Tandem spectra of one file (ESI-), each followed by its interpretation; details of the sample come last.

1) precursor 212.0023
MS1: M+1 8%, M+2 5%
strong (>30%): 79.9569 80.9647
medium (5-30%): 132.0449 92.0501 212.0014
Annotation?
C8H6NO4S-; most likely C8H7NO4S as [M-H]-. No structure assigned. Likely class: Organic sulfuric acids and derivatives. tR 69 s. CE 35.
Fragment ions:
80.9647 = HO3S-
92.0501 = C6H6N-
132.0449 = C8H6NO- loss of SO3
212.0014 = C8H6NO4S- (precursor)
Candidates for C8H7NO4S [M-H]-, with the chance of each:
Indoxyl sulfate, O=S(=O)(O)Oc1c[nH]c2ccccc12 (0.30)
O=S(=O)(O)Oc1ccc2[nH]ccc2c1 (in silico) (0.03)
none of these (0.67)

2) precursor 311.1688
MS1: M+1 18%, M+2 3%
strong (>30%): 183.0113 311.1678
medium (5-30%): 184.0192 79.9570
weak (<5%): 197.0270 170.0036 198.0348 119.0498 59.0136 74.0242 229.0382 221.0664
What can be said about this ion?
C17H27O3S-; most likely C17H28O3S as [M-H]-. No structure assigned. Likely class: Benzene and substituted derivatives. tR 72 s. CE 35.
Fragment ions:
183.0113 = C8H7O3S-
184.0192 = C8H8O3S-•
197.0270 = C9H9O3S-
311.1678 = C17H27O3S- (precursor)
Candidates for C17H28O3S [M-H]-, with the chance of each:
4-undecan-3-ylbenzenesulfonic acid, CCCCCCCCC(CC)c1ccc(S(=O)(=O)O)cc1 (0.13)
4-undecan-6-ylbenzenesulfonic acid, CCCCCC(CCCCC)c1ccc(S(=O)(=O)O)cc1 (0.11)
C11-LAS, CCCCCCC(CCCC)c1ccc(S(=O)(=O)O)cc1 (0.07)
4-undecan-2-ylbenzenesulfonic acid, CCCCCCCCCC(C)c1ccc(S(=O)(=O)O)cc1 (0.07)
none of these (0.62)

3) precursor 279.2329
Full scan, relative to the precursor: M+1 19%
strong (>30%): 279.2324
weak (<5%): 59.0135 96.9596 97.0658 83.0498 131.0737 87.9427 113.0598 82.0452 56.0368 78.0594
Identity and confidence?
Ion formula C18H31O2-; adduct and structure open. tR 73 s. CE 35.
Fragment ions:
59.0135 = C2H3O2-
83.0498 = C5H7O-
97.0658 = C6H9O-
113.0598 = C6H9O2-
279.2324 = C18H31O2- (precursor)

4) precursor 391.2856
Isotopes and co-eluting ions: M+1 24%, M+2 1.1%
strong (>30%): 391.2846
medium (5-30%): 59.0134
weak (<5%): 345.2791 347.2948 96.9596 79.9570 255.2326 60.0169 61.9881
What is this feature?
Ion formula C24H39O4-; adduct and structure open. tR 73 s. CE 35.
Fragment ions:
59.0134 = C2H3O2-
255.2326 = C16H31O2-
345.2791 = C23H37O2- loss of CH2O2
347.2948 = C23H39O2- loss of CO2
391.2846 = C24H39O4- (precursor)

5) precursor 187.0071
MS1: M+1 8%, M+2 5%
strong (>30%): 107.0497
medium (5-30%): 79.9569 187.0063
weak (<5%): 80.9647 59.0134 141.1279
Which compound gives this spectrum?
C7H7O4S-; most likely C7H8O4S as [M-H]-. No structure assigned. Likely class: Organic sulfuric acids and derivatives. tR 74 s. CE 35.
Fragment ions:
80.9647 = HO3S-
107.0497 = C7H7O- loss of SO3
187.0063 = C7H7O4S- (precursor)
Candidates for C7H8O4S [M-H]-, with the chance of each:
p-Cresol sulfate, Cc1ccc(OS(=O)(=O)O)cc1 (0.47)
o-cresol sulfate, Cc1ccccc1OS(=O)(=O)O (0.05)
none of these (0.48)

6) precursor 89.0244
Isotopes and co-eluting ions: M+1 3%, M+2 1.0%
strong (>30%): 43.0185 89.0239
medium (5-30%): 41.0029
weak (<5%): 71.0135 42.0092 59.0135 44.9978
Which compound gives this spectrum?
Ion formula C3H5O3-; adduct and structure open. tR 74 s. CE 35.
Fragment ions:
41.0029 = C2HO- loss of CH4O2
43.0185 = C2H3O- loss of CH2O2
89.0239 = C3H5O3- (precursor)

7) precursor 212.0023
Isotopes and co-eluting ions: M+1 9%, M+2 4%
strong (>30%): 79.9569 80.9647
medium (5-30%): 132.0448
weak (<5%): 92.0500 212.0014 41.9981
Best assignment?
C8H6NO4S-; most likely C8H7NO4S as [M-H]-. No structure assigned. Likely class: Organic sulfuric acids and derivatives. tR 75 s. CE 35.
Fragment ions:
80.9647 = HO3S-
92.0500 = C6H6N-
132.0448 = C8H6NO- loss of SO3
212.0014 = C8H6NO4S- (precursor)
Candidates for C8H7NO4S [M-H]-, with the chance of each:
Indoxyl sulfate, O=S(=O)(O)Oc1c[nH]c2ccccc12 (0.30)
O=S(=O)(O)Oc1ccc2[nH]ccc2c1 (in silico) (0.03)
none of these (0.67)

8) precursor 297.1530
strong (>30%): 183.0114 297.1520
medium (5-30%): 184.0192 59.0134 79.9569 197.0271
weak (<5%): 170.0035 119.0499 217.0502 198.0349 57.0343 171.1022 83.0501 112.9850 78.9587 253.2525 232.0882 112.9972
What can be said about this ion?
C16H25O3S-; most likely C16H26O3S as [M-H]-. No structure assigned. Likely class: Benzene and substituted derivatives. tR 75 s. CE 35.
Fragment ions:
59.0134 = C2H3O2-
183.0114 = C8H7O3S-
184.0192 = C8H8O3S-•
197.0271 = C9H9O3S-
297.1520 = C16H25O3S- (precursor)
Candidates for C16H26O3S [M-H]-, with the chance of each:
4-decan-3-ylbenzenesulfonic acid, CCCCCCCC(CC)c1ccc(S(=O)(=O)O)cc1 (0.12)
4-decan-2-ylbenzenesulfonic acid, CCCCCCCCC(C)c1ccc(S(=O)(=O)O)cc1 (0.07)
4-decylbenzenesulfonic acid, CCCCCCCCCCc1ccc(S(=O)(=O)O)cc1 (0.05)
4-decan-5-ylbenzenesulfonic acid, CCCCCC(CCCC)c1ccc(S(=O)(=O)O)cc1 (0.04)
C10-LAS, CCCCCCC(CCC)c1ccc(S(=O)(=O)O)cc1 (0.04)
none of these (0.68)

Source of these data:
Source: Homo sapiens
Acquired on: Thermo Orbitrap Fusion Lumos Tribrid
This injection: method: HILIC negative; material: bone marrow serum; treatment: CD19 CAR T cell therapy; time: day 28 after CAR T infusion; clinical group: leukemia, long-term responder to CD19 CAR T therapy; outcome: Long-term responders
Project: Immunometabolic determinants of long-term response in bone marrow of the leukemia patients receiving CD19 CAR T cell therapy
